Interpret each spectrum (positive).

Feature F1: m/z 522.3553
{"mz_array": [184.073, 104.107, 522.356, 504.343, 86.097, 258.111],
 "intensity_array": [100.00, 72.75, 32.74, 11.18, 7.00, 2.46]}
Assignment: LPC 18:1, C26H52NO7P, [M+H]+; lysophosphatidylcholine by its class-specific fragments. The chain is known only by its carbons and double bonds. Observed at 408 s.
Annotated peaks: 522.356 = precursor; 504.343 = C26H51NO6P+ loss of H2O; 184.073 = C5H15NO4P+; 104.107 = C5H14NO+; 86.097 = C5H12N+

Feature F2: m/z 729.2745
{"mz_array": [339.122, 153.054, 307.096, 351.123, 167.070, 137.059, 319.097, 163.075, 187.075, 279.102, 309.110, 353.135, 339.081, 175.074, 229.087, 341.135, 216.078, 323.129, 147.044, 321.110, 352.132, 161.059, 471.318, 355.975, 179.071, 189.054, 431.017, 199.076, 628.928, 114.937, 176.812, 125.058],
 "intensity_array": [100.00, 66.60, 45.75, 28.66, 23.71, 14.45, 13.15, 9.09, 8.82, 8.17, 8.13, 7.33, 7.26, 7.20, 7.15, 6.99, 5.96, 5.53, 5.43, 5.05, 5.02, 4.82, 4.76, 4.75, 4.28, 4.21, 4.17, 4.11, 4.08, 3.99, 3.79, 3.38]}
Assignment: The ion is C37H45O15+. Confidence 0.92. Observed at 407 s.
Annotated peaks: 351.123 = C21H19O5+; 339.122 = C20H19O5+; 323.129 = C20H19O4+; 319.097 = C20H15O4+; 307.096 = C19H15O4+; 279.102 = C18H15O3+; 229.087 = C14H13O3+; 199.076 = C13H11O2+; 189.054 = C11H9O3+; 187.075 = C12H11O2+; 179.071 = C10H11O3+; 167.070 = C9H11O3+; 163.075 = C10H11O2+; 161.059 = C10H9O2+; 153.054 = C8H9O3+; 147.044 = C9H7O2+; 137.059 = C8H9O2+

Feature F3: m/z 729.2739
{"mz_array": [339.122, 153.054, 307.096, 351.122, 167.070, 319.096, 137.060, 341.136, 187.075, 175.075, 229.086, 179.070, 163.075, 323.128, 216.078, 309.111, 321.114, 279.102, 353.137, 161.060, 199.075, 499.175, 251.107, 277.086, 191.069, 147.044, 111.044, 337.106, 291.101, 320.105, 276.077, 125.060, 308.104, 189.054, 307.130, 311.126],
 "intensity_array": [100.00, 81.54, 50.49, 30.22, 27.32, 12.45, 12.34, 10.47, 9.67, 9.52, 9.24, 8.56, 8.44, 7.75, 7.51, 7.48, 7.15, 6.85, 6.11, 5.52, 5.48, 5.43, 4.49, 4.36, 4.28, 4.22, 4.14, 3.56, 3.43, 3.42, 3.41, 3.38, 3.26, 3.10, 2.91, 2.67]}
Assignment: The ion is C37H45O15+. Confidence 0.92. Observed at 405 s.
Annotated peaks: 353.137 = C21H21O5+; 351.122 = C21H19O5+; 339.122 = C20H19O5+; 323.128 = C20H19O4+; 321.114 = C20H17O4+; 319.096 = C20H15O4+; 309.111 = C19H17O4+; 307.096 = C19H15O4+; 279.102 = C18H15O3+; 277.086 = C18H13O3+; 251.107 = C17H15O2+; 229.086 = C14H13O3+; 199.075 = C13H11O2+; 191.069 = C11H11O3+; 187.075 = C12H11O2+; 179.070 = C10H11O3+; 175.075 = C11H11O2+; 167.070 = C9H11O3+; 163.075 = C10H11O2+; 161.060 = C10H9O2+; 153.054 = C8H9O3+; 147.044 = C9H7O2+; 137.060 = C8H9O2+; 111.044 = C6H7O2+

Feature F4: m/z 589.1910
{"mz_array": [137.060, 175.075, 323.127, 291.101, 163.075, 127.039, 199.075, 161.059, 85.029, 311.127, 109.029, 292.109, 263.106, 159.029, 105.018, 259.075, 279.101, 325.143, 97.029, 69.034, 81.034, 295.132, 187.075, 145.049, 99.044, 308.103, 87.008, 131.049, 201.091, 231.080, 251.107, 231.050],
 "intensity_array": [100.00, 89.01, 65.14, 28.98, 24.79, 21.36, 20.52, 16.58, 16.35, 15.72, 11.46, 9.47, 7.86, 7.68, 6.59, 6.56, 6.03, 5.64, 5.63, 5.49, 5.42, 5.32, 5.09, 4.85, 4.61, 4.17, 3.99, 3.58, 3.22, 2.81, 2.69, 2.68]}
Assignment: The ion is C29H33O13+. Confidence 0.99. Observed at 412 s.
Annotated peaks: 325.143 = C20H21O4+; 323.127 = C20H19O4+; 311.127 = C19H19O4+; 295.132 = C19H19O3+; 291.101 = C19H15O3+; 279.101 = C18H15O3+; 263.106 = C18H15O2+; 259.075 = C18H11O2+; 199.075 = C13H11O2+; 187.075 = C12H11O2+; 175.075 = C11H11O2+; 163.075 = C10H11O2+; 161.059 = C10H9O2+; 159.029 = C6H7O5+; 145.049 = C6H9O4+; 137.060 = C8H9O2+; 127.039 = C6H7O3+; 109.029 = C6H5O2+; 105.018 = C3H5O4+; 99.044 = C5H7O2+; 97.029 = C5H5O2+; 85.029 = C4H5O2+; 81.034 = C5H5O+; 69.034 = C4H5O+

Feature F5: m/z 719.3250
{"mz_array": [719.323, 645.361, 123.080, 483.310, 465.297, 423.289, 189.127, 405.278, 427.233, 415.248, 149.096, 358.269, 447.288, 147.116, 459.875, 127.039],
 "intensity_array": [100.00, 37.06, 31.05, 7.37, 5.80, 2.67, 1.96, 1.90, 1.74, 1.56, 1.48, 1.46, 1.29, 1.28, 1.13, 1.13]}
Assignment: No annotation. Observed at 410 s.

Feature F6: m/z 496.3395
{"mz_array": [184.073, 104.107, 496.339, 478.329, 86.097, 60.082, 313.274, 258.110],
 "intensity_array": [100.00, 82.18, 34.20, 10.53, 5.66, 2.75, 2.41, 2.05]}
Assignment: lysophosphatidylcholine; LPC 16:0; C24H50NO7P; [M+H]+. The spectrum gives chain length, not branching or attachment site. Observed at 409 s.
Annotated peaks: 496.339 = precursor; 478.329 = C24H49NO6P+ loss of H2O; 184.073 = C5H15NO4P+; 104.107 = C5H14NO+; 86.097 = C5H12N+

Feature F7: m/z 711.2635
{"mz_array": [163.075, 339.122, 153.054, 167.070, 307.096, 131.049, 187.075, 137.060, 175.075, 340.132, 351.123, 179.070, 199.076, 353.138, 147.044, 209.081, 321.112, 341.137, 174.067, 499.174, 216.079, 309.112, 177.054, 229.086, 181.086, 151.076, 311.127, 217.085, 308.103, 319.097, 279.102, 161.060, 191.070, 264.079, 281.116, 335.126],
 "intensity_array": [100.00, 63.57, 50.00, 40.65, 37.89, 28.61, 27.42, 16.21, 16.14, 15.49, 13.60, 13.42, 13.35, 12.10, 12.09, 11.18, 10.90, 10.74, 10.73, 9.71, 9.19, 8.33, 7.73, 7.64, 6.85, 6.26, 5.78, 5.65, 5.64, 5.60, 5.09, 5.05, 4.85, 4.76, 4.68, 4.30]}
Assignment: The ion is C37H43O14+. Confidence 0.95. Observed at 406 s.
Annotated peaks: 499.174 = C30H27O7+; 353.138 = C21H21O5+; 351.123 = C21H19O5+; 341.137 = C20H21O5+; 340.132 = C20H20O5+•; 339.122 = C20H19O5+; 321.112 = C20H17O4+; 319.097 = C20H15O4+; 311.127 = C19H19O4+; 309.112 = C19H17O4+; 307.096 = C19H15O4+; 279.102 = C18H15O3+; 229.086 = C14H13O3+; 217.085 = C13H13O3+; 209.081 = C11H13O4+; 199.076 = C13H11O2+; 191.070 = C11H11O3+; 187.075 = C12H11O2+; 181.086 = C10H13O3+; 179.070 = C10H11O3+; 177.054 = C10H9O3+; 175.075 = C11H11O2+; 174.067 = C11H10O2+•; 167.070 = C9H11O3+; 163.075 = C10H11O2+; 161.060 = C10H9O2+; 153.054 = C8H9O3+; 151.076 = C9H11O2+; 147.044 = C9H7O2+; 137.060 = C8H9O2+; 131.049 = C9H7O+

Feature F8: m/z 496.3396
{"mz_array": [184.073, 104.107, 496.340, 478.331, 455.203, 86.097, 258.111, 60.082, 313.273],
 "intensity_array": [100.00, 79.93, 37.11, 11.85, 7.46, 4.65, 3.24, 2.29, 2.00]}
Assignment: lysophosphatidylcholine; LPC 16:0; C24H50NO7P; [M+H]+. Observed at 411 s.
Annotated peaks: 496.340 = precursor; 478.331 = C24H49NO6P+ loss of H2O; 184.073 = C5H15NO4P+; 104.107 = C5H14NO+; 86.097 = C5H12N+

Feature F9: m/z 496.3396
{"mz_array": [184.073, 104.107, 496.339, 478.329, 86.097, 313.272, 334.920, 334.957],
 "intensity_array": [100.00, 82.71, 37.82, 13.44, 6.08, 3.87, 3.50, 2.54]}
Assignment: Lipid: LPC 16:0 (C24H50NO7P, [M+H]+). The spectrum gives chain length, not branching or attachment site. Observed at 408 s.
Annotated peaks: 496.339 = precursor; 478.329 = C24H49NO6P+ loss of H2O; 184.073 = C5H15NO4P+; 104.107 = C5H14NO+; 86.097 = C5H12N+

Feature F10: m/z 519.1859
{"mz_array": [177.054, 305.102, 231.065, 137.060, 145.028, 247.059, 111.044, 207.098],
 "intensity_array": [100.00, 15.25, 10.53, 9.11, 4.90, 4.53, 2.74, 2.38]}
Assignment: The ion is C26H31O11+. Confidence 0.94. Observed at 409 s.
Annotated peaks: 305.102 = C16H17O6+; 247.059 = C13H11O5+; 231.065 = C13H11O4+; 177.054 = C10H9O3+; 145.028 = C9H5O2+; 137.060 = C8H9O2+

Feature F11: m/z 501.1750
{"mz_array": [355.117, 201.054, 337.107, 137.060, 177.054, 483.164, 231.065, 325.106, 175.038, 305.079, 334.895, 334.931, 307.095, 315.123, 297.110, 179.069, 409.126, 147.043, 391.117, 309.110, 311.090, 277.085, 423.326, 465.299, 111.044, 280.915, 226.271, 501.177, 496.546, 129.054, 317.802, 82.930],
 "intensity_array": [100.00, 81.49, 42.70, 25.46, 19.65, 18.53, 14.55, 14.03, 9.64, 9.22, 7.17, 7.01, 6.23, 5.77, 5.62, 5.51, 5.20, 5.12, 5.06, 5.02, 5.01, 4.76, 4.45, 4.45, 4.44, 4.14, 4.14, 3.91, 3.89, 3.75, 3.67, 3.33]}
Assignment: The ion is C26H29O10+. Confidence 0.96. Observed at 409 s.
Annotated peaks: 501.177 = precursor; 483.164 = C26H27O9+ loss of H2O; 391.117 = C23H19O6+; 355.117 = C20H19O6+; 337.107 = C20H17O5+; 325.106 = C19H17O5+; 315.123 = C18H19O5+; 311.090 = C18H15O5+; 231.065 = C13H11O4+; 201.054 = C12H9O3+; 177.054 = C10H9O3+; 137.060 = C8H9O2+; 111.044 = C6H7O2+

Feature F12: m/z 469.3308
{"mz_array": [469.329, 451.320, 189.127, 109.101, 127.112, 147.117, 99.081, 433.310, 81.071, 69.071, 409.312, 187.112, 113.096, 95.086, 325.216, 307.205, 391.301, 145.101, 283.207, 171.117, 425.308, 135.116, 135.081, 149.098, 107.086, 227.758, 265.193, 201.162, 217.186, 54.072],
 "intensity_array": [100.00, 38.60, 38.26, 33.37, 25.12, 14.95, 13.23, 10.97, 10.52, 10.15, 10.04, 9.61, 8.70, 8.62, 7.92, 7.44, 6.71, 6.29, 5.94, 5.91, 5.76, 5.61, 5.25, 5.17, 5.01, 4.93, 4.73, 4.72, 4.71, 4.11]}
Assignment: The ion is C30H45O4+. Class: Steroids and steroid derivatives. Confidence 1.00. Observed at 410 s.
Annotated peaks: 469.329 = precursor; 451.320 = C30H43O3+ loss of H2O; 433.310 = C30H41O2+ loss of 2 H2O; 409.312 = C28H41O2+ loss of C2H4O2; 391.301 = C28H39O+ loss of C2H6O3; 325.216 = C22H29O2+; 307.205 = C22H27O+; 283.207 = C20H27O+; 189.127 = C13H17O+; 187.112 = C13H15O+; 171.117 = C13H15+; 147.117 = C11H15+; 145.101 = C11H13+; 135.081 = C9H11O+; 127.112 = C8H15O+; 113.096 = C7H13O+; 109.101 = C8H13+; 107.086 = C8H11+; 99.081 = C6H11O+; 95.086 = C7H11+; 81.071 = C6H9+; 69.071 = C5H9+

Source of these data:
Source: Veronicastrum virginicum
MS platform: Orbitrap Fusion
Setting: botanical garden, adult live plants
Material: stem
Study: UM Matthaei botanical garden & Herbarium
